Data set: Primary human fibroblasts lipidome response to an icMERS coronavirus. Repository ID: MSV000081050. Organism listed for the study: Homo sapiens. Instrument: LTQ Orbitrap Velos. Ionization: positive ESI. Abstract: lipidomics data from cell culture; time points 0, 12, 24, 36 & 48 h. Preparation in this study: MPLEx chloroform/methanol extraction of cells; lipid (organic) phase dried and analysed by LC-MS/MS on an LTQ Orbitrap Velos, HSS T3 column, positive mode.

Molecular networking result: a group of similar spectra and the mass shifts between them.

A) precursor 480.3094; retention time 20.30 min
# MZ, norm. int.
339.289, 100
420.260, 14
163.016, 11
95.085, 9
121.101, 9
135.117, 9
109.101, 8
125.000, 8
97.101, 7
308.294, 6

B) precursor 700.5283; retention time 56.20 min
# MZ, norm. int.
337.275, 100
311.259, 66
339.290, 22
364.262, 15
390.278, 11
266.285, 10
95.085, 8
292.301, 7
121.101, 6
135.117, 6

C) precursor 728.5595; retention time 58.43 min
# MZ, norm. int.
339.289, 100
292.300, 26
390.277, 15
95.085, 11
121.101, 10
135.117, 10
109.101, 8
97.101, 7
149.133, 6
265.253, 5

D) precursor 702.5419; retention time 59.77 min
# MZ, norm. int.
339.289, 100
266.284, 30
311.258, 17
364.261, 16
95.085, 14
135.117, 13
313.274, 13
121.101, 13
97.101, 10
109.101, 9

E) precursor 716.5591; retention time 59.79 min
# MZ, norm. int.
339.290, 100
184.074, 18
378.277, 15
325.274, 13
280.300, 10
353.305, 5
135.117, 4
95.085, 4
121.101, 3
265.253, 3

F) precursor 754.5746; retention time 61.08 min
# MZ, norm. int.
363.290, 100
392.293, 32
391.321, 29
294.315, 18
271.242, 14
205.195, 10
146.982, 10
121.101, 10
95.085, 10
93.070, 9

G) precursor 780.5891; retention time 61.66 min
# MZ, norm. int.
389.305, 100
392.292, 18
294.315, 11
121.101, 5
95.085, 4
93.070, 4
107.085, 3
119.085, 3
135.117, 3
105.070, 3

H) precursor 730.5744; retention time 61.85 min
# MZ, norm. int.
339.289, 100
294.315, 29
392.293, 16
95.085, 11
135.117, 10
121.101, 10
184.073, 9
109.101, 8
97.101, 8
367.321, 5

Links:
H - C: 2.015 (+H2)
C - D: 26.018 (+C2H2)
C - E: 12.000 (+C)
C - A: 248.250 (+C18H32)
G - H: 50.015 (+C4H2)
F - H: 24.000 (+C2)
D - B: 2.014 (+H2)

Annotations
C: Ion C41H79NO7P+, likely [M+H]+ of C41H78NO7P; structure open. Likely class: Glycerophospholipids.
H: Ion formula C41H81NO7P+; adduct and structure open. Likely class: Glycerophospholipids.
D: Ion C39H77NO7P+, likely [M+H]+ of C39H76NO7P; structure open. Likely class: Glycerophospholipids. Confidence 0.97.
E: Peaks explained: 378.277 C19H41NO4P+, 339.290 C21H39O3+, 325.274 C20H37O3+, 184.074 C5H15NO4P+. Ion C40H79NO7P+, likely [M+H]+ of C40H78NO7P; structure open. Likely class: Glycerophospholipids. Confidence 0.98.
A: LPE 18:1, C23H46NO7P, [M+H]+; lysophosphatidylethanolamine by its class-specific fragments. The chain is known only by its carbons and double bonds.
G: Peaks explained: 392.292 C20H43NO4P+, 389.305 C25H41O3+, 294.315 C20H40N+, 121.101 C9H13+, 95.085 C7H11+. Ion formula C45H83NO7P+; adduct and structure open. Likely class: Glycerophospholipids. Confidence 1.00.
F: Ion formula C43H81NO7P+; adduct and structure open. Likely class: Glycerophospholipids.
B: Peaks explained: 364.262 C18H39NO4P+, 339.290 C21H39O3+, 337.275 C21H37O3+, 311.259 C19H35O3+, 266.285 C18H36N+, 95.085 C7H11+. [M+H]+ of C39H74NO7P. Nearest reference: PE O-34:3; the fit is partial.
